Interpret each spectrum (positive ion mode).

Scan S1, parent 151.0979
112.0870 → 100 [C5H10N3+];
112.0180 → 56;
89.0023 → 52;
110.0715 → 37 [C5H8N3+];
70.0657 → 29 [C4H8N+];
111.0916 → 29 [C6H11N2+];
136.0867 → 27;
98.0076 → 24;
85.0764 → 23 [C4H9N2+];
95.0607 → 22 [C5H7N2+];
111.0800 → 20;
117.9594 → 16;
125.0820 → 12 [C5H9N4+];
111.0666 → 11 [C4H7N4+];
126.1025 → 10;
71.0607 → 10 [C3H7N2+];
72.0813 → 9;
69.0453 → 9 [C3H5N2+]
Result: Ion formula C7H11N4+; adduct and structure open. Estimated probability 0.96. tR 9.4 min.

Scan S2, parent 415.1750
107.0494 → 100 [C7H7O+];
415.1745 → 31 [precursor];
83.0496 → 17 [C5H7O+];
159.0804 → 5 [C11H11O+];
121.0649 → 4
Result: Precursor ion composition C23H27O7+; no structure assigned. tR 9.5 min.

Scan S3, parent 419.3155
149.0232 → 100 [C8H5O3+];
71.0861 → 78 [C5H11+];
85.1016 → 47 [C6H13+];
57.0706 → 36 [C4H9+];
123.0261 → 3;
275.0286 → 3;
167.0336 → 2;
121.0291 → 2;
64.9780 → 2
Result: Formula only (level 4): ion C26H43O4+; adduct uncertain. tR 9.6 min.

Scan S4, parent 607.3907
327.0773 → 100 [C18H16O4P+];
495.2651 → 90 [C30H40O4P+];
383.1398 → 71 [C22H24O4P+];
551.3281 → 69 [C34H48O4P+];
439.2026 → 48 [C26H32O4P+];
57.0706 → 44 [C4H9+];
607.3898 → 17 [precursor];
251.0454 → 12;
233.0360 → 8 [C12H10O3P+];
91.0546 → 7 [C7H7+];
147.1163 → 6 [C11H15+];
153.0700 → 3
Result: Ion C38H56O4P+, likely [M+H]+ of C38H55O4P; structure open. Class: Organic phosphoric acids and derivatives. Estimated probability 0.97. tR 10.4 min.
Ranked candidates for C38H55O4P [M+H]+: CC(C)(C)c1ccc(OP(=O)(Oc2ccc(C(C)(C)C)cc2C(C)(C)C)Oc2ccc(C(C)(C)C)cc2C(C)(C)C)cc1 (in silico): 15%; (2-tert-butylphenyl) bis(2,4-ditert-butylphenyl) phosphate, CC(C)(C)c1ccc(OP(=O)(Oc2ccccc2C(C)(C)C)Oc2ccc(C(C)(C)C)cc2C(C)(C)C)c(C(C)(C)C)c1: 14%; not listed: 71%

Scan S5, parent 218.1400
218.1394 → 100 [precursor];
177.1130 → 38;
97.0763 → 34 [C5H9N2+];
136.0870 → 33 [C7H10N3+];
175.0982 → 18 [C9H11N4+];
176.0931 → 16 [C8H10N5+];
68.0501 → 15 [C4H6N+];
122.0713 → 15 [C6H8N3+];
201.1135 → 14 [C11H13N4+];
107.0607 → 14 [C6H7N2+];
160.0864 → 14 [C9H10N3+];
148.0869 → 14 [C8H10N3+];
95.0609 → 12 [C5H7N2+];
121.0760 → 12 [C7H9N2+];
134.0719 → 11 [C7H8N3+];
109.0762 → 11 [C6H9N2+];
124.0865 → 11 [C6H10N3+];
135.0665 → 11 [C6H7N4+]
Result: Ion formula C11H16N5+; adduct and structure open. Estimated probability 0.98. tR 10.8 min.

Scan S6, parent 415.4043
415.4039 → 100 [precursor];
277.2635 → 11 [C18H33N2+];
135.0916 → 11 [C8H11N2+];
275.2480 → 6 [C18H31N2+];
149.1075 → 5 [C9H13N2+];
136.0992 → 4 [C8H12N2+•];
289.2628 → 3;
163.1225 → 3 [C10H15N2+];
119.0855 → 2 [C9H11+];
137.1072 → 2 [C8H13N2+];
150.1152 → 2 [C9H14N2+•];
303.2794 → 1 [C20H35N2+];
123.0912 → 1 [C7H11N2+];
94.0656 → 1 [C6H8N+];
264.2552 → 1;
161.1071 → 1 [C10H13N2+]
Result: Best ion formula, uncertain: C28H51N2+. Estimated probability 0.72. tR 11.4 min.

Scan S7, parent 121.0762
81.0452 → 100 [C4H5N2+];
121.0761 → 57 [precursor];
94.0654 → 16 [C6H8N+];
80.0500 → 11 [C5H6N+];
106.0401 → 6;
80.0374 → 6;
93.0450 → 3;
53.0393 → 2;
106.0528 → 2
Result: Ion formula C7H9N2+; adduct and structure open. Estimated probability 0.97. tR 11.4 min.

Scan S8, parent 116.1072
70.0656 → 100 [C4H8N+];
60.0450 → 39 [C2H6NO+];
116.1069 → 13 [precursor];
98.0968 → 12 [C6H12N+];
72.0814 → 9 [C4H10N+];
58.0659 → 8 [C3H8N+];
88.0219 → 5;
88.0759 → 3;
57.0705 → 2;
56.0502 → 2
Result: Ion formula C6H14NO+; adduct and structure open. Estimated probability 1.00. tR 11.5 min.

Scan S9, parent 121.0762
81.0452 → 100 [C4H5N2+];
121.0761 → 50 [precursor];
94.0653 → 12 [C6H8N+];
80.0499 → 9 [C5H6N+];
106.0402 → 6;
53.0392 → 5 [C4H5+];
80.0374 → 4;
68.0501 → 4;
93.0452 → 3;
106.0526 → 3;
94.0399 → 2
Result: Ion formula C7H9N2+; adduct and structure open. Estimated probability 0.97. tR 11.8 min.

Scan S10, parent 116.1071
70.0657 → 100 [C4H8N+];
60.0450 → 40 [C2H6NO+];
116.1071 → 21 [precursor];
98.0969 → 17 [C6H12N+];
72.0814 → 15 [C4H10N+];
58.0656 → 10 [C3H8N+];
56.0501 → 5 [C3H6N+];
55.0550 → 4 [C4H7+];
74.0604 → 4;
75.0016 → 3;
74.0241 → 3;
59.0610 → 3;
57.0706 → 2;
99.0918 → 2;
99.0555 → 2;
88.0759 → 2
Result: Ion formula C6H14NO+; adduct and structure open. Estimated probability 1.00. tR 12.0 min.

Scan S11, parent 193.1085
193.1083 → 100 [precursor];
151.0980 → 56 [C7H11N4+];
136.0881 → 47 [C7H10N3+];
176.0815 → 45 [C9H10N3O+];
124.0871 → 38 [C6H10N3+];
111.0920 → 34 [C6H11N2+];
83.0610 → 19 [C4H7N2+];
110.0716 → 18 [C5H8N3+];
56.0503 → 18 [C3H6N+];
109.0761 → 17 [C6H9N2+];
135.0914 → 16 [C8H11N2+];
150.1026 → 16 [C8H12N3+];
152.1184 → 16;
107.0606 → 16 [C6H7N2+];
111.0554 → 15 [C5H7N2O+];
59.0498 → 14 [C3H7O+];
97.0765 → 14 [C5H9N2+];
152.0814 → 13 [C7H10N3O+]
Result: Best ion formula, uncertain: C9H13N4O+. Estimated probability 0.89. tR 12.0 min.

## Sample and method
Instrument: Q Exactive Plus
This injection: method: C18 reverse phase, positive mode, Q Exactive Plus; material: backyard soil; state: OK; setting: city; extract: methanol/dichloromethane/ethyl acetate/acetonitrile 1:1:1:1
Data set: Universtiy of Oklahoma USA soils 2019
Tags: soil, citizen science
